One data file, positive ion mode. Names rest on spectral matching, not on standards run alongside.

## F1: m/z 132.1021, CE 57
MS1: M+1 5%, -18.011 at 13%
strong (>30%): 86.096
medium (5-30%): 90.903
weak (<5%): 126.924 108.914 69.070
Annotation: Ion C6H14NO2+, likely [M+H]+ of C6H13NO2; structure open. Class: Carboxylic acids and derivatives. (p = 0.90). Elutes at 5.9 min.
Fragment ions: m/z 86.096 C5H12N+ loss of CH2O2
Candidates for C6H13NO2 [M+H]+, with the chance of each: Norleucine, CCCCC(N)C(=O)O: 0.30; Leucine, CC(C)CC(N)C(=O)O: 0.11; not listed: 0.59

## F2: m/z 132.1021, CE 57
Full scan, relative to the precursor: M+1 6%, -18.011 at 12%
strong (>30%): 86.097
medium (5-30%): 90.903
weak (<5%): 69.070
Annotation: Ion C6H14NO2+, likely [M+H]+ of C6H13NO2; structure open. Class: Carboxylic acids and derivatives. (p = 0.91). Elutes at 5.6 min.
Fragment ions: m/z 69.070 C5H9+ loss of CH5NO2; m/z 86.097 C5H12N+ loss of CH2O2
Candidates for C6H13NO2 [M+H]+, with the chance of each: Norleucine, CCCCC(N)C(=O)O: 0.27; Leucine, CC(C)CC(N)C(=O)O: 0.07; not listed: 0.66

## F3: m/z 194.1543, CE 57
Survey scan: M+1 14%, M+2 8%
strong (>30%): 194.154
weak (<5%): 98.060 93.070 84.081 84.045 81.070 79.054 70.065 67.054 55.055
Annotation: Ion C12H20NO+, likely [M+H]+ of C12H19NO; structure open. (p = 0.86). Elutes at 5.7 min.
Fragment ions: m/z 55.055 C4H7+ loss of C8H13NO; m/z 67.054 C5H7+ loss of C7H13NO; m/z 70.065 C4H8N+ loss of C8H12O; m/z 79.054 C6H7+ loss of C6H13NO; m/z 81.070 C6H9+ loss of C6H11NO; m/z 84.045 C4H6NO+ loss of C8H14; m/z 84.081 C5H10N+ loss of C7H10O; m/z 93.070 C7H9+ loss of C5H11NO; m/z 98.060 C5H8NO+ loss of C7H12; m/z 194.154 precursor
Candidates for C12H19NO [M+H]+, with the chance of each: 1-azatricyclo[7.3.1.05,13]tridecan-2-one, O=C1CCC2CCCC3CCCN1C32: 0.15; 4-methyl-9-azatricyclo[7.3.0.03,5]dodecan-8-one, CC1C2CCC(=O)N3CCCC3CC12: 0.06; C=CCC1CCCC(=O)N2CCCC12: 0.05; not listed: 0.74

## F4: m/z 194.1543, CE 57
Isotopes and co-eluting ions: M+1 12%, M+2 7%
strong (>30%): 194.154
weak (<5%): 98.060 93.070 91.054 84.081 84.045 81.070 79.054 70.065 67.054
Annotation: Ion C12H20NO+, likely [M+H]+ of C12H19NO; structure open. (p = 0.86). Elutes at 5.8 min.
Fragment ions: m/z 67.054 C5H7+ loss of C7H13NO; m/z 70.065 C4H8N+ loss of C8H12O; m/z 79.054 C6H7+ loss of C6H13NO; m/z 81.070 C6H9+ loss of C6H11NO; m/z 84.045 C4H6NO+ loss of C8H14; m/z 84.081 C5H10N+ loss of C7H10O; m/z 91.054 C7H7+ loss of C5H13NO; m/z 93.070 C7H9+ loss of C5H11NO; m/z 98.060 C5H8NO+ loss of C7H12; m/z 194.154 precursor
Candidates for C12H19NO [M+H]+, with the chance of each: 1-azatricyclo[7.3.1.05,13]tridecan-2-one, O=C1CCC2CCCC3CCCN1C32: 0.15; 4-methyl-9-azatricyclo[7.3.0.03,5]dodecan-8-one, CC1C2CCC(=O)N3CCCC3CC12: 0.06; C=CCC1CCCC(=O)N2CCCC12: 0.05; not listed: 0.74

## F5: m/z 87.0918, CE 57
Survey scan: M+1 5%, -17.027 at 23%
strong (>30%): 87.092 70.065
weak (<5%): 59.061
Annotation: Ion C4H11N2+, likely [M+H]+ of C4H10N2; structure open. (p = 0.95). Elutes at 5.7 min.
Fragment ions: m/z 59.061 C2H7N2+ loss of C2H4; m/z 70.065 C4H8N+ loss of NH3; m/z 87.092 precursor
Candidates for C4H10N2 [M+H]+, with the chance of each: Piperazine, C1CNCCN1: 0.35; pyrrolidin-3-amine, NC1CCNC1: 0.20; not listed: 0.45

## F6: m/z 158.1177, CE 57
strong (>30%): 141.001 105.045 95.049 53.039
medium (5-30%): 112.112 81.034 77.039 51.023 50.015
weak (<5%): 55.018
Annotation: Composition C8H16NO2+; not identified further. (p = 0.98). Elutes at 5.8 min.
Fragment ions: m/z 51.023 C4H3+ loss of C4H13NO2; m/z 53.039 C4H5+ loss of C4H11NO2; m/z 77.039 C6H5+ loss of C2H11NO2; m/z 81.034 C5H5O+ loss of C3H11NO; m/z 95.049 C6H7O+ loss of C2H9NO; m/z 112.112 C7H14N+ loss of CH2O2

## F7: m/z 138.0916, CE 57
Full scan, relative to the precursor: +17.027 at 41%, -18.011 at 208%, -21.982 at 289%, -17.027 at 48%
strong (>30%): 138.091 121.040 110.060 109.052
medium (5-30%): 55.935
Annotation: Ion C8H12NO+, likely [M+H]+ of C8H11NO; structure open. (p = 0.98). Elutes at 5.7 min.
Fragment ions: m/z 109.052 C6H7NO+•; m/z 110.060 C6H8NO+ loss of C2H4; m/z 138.091 precursor

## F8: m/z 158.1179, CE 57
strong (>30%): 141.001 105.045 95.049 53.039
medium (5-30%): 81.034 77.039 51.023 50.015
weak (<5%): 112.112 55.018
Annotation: Composition C8H16NO2+; not identified further. (p = 0.98). Elutes at 5.6 min.
Fragment ions: m/z 51.023 C4H3+ loss of C4H13NO2; m/z 53.039 C4H5+ loss of C4H11NO2; m/z 77.039 C6H5+ loss of C2H11NO2; m/z 81.034 C5H5O+ loss of C3H11NO; m/z 95.049 C6H7O+ loss of C2H9NO; m/z 112.112 C7H14N+ loss of CH2O2

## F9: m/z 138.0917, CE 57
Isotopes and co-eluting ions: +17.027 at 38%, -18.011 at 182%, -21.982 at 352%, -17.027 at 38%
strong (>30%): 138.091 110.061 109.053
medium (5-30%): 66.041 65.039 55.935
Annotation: Ion C8H12NO+, likely [M+H]+ of C8H11NO; structure open. (p = 1.00). Elutes at 5.8 min.
Fragment ions: m/z 65.039 C5H5+ loss of C3H7NO; m/z 109.053 C6H7NO+•; m/z 110.061 C6H8NO+ loss of C2H4; m/z 138.091 precursor
Candidates for C8H11NO [M+H]+, with the chance of each: p-phenetidine, CCOc1ccc(N)cc1: 0.23; o-phenetidine, CCOc1ccccc1N: 0.12; 4-(ethylamino)phenol, CCNc1ccc(O)cc1: 0.05; 2-(ethylamino)phenol, CCNc1ccccc1O: 0.03; not listed: 0.57

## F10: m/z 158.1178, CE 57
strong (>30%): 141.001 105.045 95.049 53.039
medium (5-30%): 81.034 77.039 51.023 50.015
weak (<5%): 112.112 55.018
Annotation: Composition C8H16NO2+; not identified further. (p = 0.98). Elutes at 5.9 min.
Fragment ions: m/z 51.023 C4H3+ loss of C4H13NO2; m/z 53.039 C4H5+ loss of C4H11NO2; m/z 77.039 C6H5+ loss of C2H11NO2; m/z 81.034 C5H5O+ loss of C3H11NO; m/z 95.049 C6H7O+ loss of C2H9NO

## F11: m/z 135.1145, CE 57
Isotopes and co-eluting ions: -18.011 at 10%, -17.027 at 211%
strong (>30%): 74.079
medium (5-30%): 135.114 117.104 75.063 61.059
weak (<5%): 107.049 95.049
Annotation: No annotation. Elutes at 5.6 min.

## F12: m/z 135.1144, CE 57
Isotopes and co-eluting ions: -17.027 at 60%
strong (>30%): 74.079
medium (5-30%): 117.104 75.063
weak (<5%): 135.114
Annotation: Unassigned. Elutes at 5.7 min.

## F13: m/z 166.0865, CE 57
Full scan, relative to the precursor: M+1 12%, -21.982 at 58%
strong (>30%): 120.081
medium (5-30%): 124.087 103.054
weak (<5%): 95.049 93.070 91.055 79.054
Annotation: Neutral formula C9H11NO2 ([M+H]+); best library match Phenylalanine, SMILES NC(Cc1ccccc1)C(=O)O. (Organic acids and derivatives / Carboxylic acids and derivatives). Elutes at 5.9 min.
Fragment ions: m/z 79.054 C6H7+ loss of C3H5NO2; m/z 91.055 C7H7+ loss of C2H5NO2; m/z 93.070 C7H9+ loss of C2H3NO2; m/z 103.054 C8H7+ loss of CH5NO2; m/z 120.081 C8H10N+ loss of CH2O2

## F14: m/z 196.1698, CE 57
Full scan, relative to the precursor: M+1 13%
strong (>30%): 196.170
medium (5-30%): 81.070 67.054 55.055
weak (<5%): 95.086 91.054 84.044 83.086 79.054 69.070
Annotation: Ion C12H22NO+, likely [M+H]+ of C12H21NO; structure open. (p = 0.74). Elutes at 5.7 min.
Fragment ions: m/z 55.055 C4H7+ loss of C8H15NO; m/z 67.054 C5H7+ loss of C7H15NO; m/z 69.070 C5H9+ loss of C7H13NO; m/z 79.054 C6H7+ loss of C6H15NO; m/z 81.070 C6H9+ loss of C6H13NO; m/z 83.086 C6H11+ loss of C6H11NO; m/z 84.044 C4H6NO+ loss of C8H16; m/z 91.054 C7H7+ loss of C5H15NO; m/z 95.086 C7H11+ loss of C5H11NO; m/z 196.170 precursor
Candidates for C12H21NO [M+H]+, with the chance of each: 5-[(E)-oct-1-enyl]pyrrolidin-2-one, CCCCCCC=CC1CCC(=O)N1: 0.16; not listed: 0.84

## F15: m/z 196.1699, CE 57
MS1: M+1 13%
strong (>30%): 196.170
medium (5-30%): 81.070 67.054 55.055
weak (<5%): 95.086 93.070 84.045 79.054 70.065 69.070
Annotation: Ion C12H22NO+, likely [M+H]+ of C12H21NO; structure open. (p = 0.75). Elutes at 5.6 min.
Fragment ions: m/z 55.055 C4H7+ loss of C8H15NO; m/z 67.054 C5H7+ loss of C7H15NO; m/z 69.070 C5H9+ loss of C7H13NO; m/z 70.065 C4H8N+ loss of C8H14O; m/z 79.054 C6H7+ loss of C6H15NO; m/z 81.070 C6H9+ loss of C6H13NO; m/z 84.045 C4H6NO+ loss of C8H16; m/z 93.070 C7H9+ loss of C5H13NO; m/z 95.086 C7H11+ loss of C5H11NO; m/z 196.170 precursor
Candidates for C12H21NO [M+H]+, with the chance of each: 5-[(E)-oct-1-enyl]pyrrolidin-2-one, CCCCCCC=CC1CCC(=O)N1: 0.16; not listed: 0.84

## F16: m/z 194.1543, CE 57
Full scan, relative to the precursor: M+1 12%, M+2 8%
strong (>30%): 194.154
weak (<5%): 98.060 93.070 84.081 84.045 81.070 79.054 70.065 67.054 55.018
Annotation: Ion C12H20NO+, likely [M+H]+ of C12H19NO; structure open. (p = 0.86). Elutes at 5.6 min.
Fragment ions: m/z 55.018 C3H3O+ loss of C9H17N; m/z 67.054 C5H7+ loss of C7H13NO; m/z 70.065 C4H8N+ loss of C8H12O; m/z 79.054 C6H7+ loss of C6H13NO; m/z 81.070 C6H9+ loss of C6H11NO; m/z 84.045 C4H6NO+ loss of C8H14; m/z 84.081 C5H10N+ loss of C7H10O; m/z 93.070 C7H9+ loss of C5H11NO; m/z 98.060 C5H8NO+ loss of C7H12; m/z 194.154 precursor
Candidates for C12H19NO [M+H]+, with the chance of each: 1-azatricyclo[7.3.1.05,13]tridecan-2-one, O=C1CCC2CCCC3CCCN1C32: 0.15; 4-methyl-9-azatricyclo[7.3.0.03,5]dodecan-8-one, CC1C2CCC(=O)N3CCCC3CC12: 0.06; C=CCC1CCCC(=O)N2CCCC12: 0.05; not listed: 0.74

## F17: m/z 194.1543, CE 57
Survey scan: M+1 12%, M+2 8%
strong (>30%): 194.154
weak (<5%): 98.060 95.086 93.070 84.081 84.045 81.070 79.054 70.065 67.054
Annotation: Ion C12H20NO+, likely [M+H]+ of C12H19NO; structure open. (p = 0.86). Elutes at 5.9 min.
Fragment ions: m/z 67.054 C5H7+ loss of C7H13NO; m/z 70.065 C4H8N+ loss of C8H12O; m/z 79.054 C6H7+ loss of C6H13NO; m/z 81.070 C6H9+ loss of C6H11NO; m/z 84.045 C4H6NO+ loss of C8H14; m/z 84.081 C5H10N+ loss of C7H10O; m/z 93.070 C7H9+ loss of C5H11NO; m/z 95.086 C7H11+ loss of C5H9NO; m/z 98.060 C5H8NO+ loss of C7H12; m/z 194.154 precursor
Candidates for C12H19NO [M+H]+, with the chance of each: 1-azatricyclo[7.3.1.05,13]tridecan-2-one, O=C1CCC2CCCC3CCCN1C32: 0.15; 4-methyl-9-azatricyclo[7.3.0.03,5]dodecan-8-one, CC1C2CCC(=O)N3CCCC3CC12: 0.06; C=CCC1CCCC(=O)N2CCCC12: 0.05; not listed: 0.74

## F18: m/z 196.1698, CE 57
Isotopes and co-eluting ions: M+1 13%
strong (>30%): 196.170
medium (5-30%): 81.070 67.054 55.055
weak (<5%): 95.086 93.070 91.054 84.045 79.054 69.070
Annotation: Ion C12H22NO+, likely [M+H]+ of C12H21NO; structure open. (p = 0.75). Elutes at 5.8 min.
Fragment ions: m/z 55.055 C4H7+ loss of C8H15NO; m/z 67.054 C5H7+ loss of C7H15NO; m/z 69.070 C5H9+ loss of C7H13NO; m/z 79.054 C6H7+ loss of C6H15NO; m/z 81.070 C6H9+ loss of C6H13NO; m/z 84.045 C4H6NO+ loss of C8H16; m/z 91.054 C7H7+ loss of C5H15NO; m/z 93.070 C7H9+ loss of C5H13NO; m/z 95.086 C7H11+ loss of C5H11NO; m/z 196.170 precursor
Candidates for C12H21NO [M+H]+, with the chance of each: 5-[(E)-oct-1-enyl]pyrrolidin-2-one, CCCCCCC=CC1CCC(=O)N1: 0.16; not listed: 0.84

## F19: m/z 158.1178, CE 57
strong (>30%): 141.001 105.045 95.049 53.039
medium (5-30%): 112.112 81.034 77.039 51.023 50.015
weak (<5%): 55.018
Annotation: Composition C8H16NO2+; not identified further. (p = 0.98). Elutes at 5.7 min.
Fragment ions: m/z 51.023 C4H3+ loss of C4H13NO2; m/z 53.039 C4H5+ loss of C4H11NO2; m/z 77.039 C6H5+ loss of C2H11NO2; m/z 81.034 C5H5O+ loss of C3H11NO; m/z 95.049 C6H7O+ loss of C2H9NO; m/z 112.112 C7H14N+ loss of CH2O2

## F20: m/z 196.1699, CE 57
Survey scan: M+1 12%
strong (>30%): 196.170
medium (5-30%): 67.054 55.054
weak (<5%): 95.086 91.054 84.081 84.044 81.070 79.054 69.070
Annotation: Ion C12H22NO+, likely [M+H]+ of C12H21NO; structure open. (p = 0.75). Elutes at 5.7 min.
Fragment ions: m/z 55.054 C4H7+ loss of C8H15NO; m/z 67.054 C5H7+ loss of C7H15NO; m/z 69.070 C5H9+ loss of C7H13NO; m/z 79.054 C6H7+ loss of C6H15NO; m/z 81.070 C6H9+ loss of C6H13NO; m/z 84.044 C4H6NO+ loss of C8H16; m/z 84.081 C5H10N+ loss of C7H12O; m/z 91.054 C7H7+ loss of C5H15NO; m/z 95.086 C7H11+ loss of C5H11NO; m/z 196.170 precursor
Candidates for C12H21NO [M+H]+, with the chance of each: 5-[(E)-oct-1-enyl]pyrrolidin-2-one, CCCCCCC=CC1CCC(=O)N1: 0.16; not listed: 0.84

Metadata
Source given for the study: Eggerthella lenta
Mass spectrometer: Thermo Q Exactive HF hybrid Orbitrap
This injection: sample: HR_c_TP4i_3; time: 56; strain: c; chromatography: HILIC; ACQUITY UPLC BEH Amide (150 x 2.1mm,1.7um); arg group: HR
Study: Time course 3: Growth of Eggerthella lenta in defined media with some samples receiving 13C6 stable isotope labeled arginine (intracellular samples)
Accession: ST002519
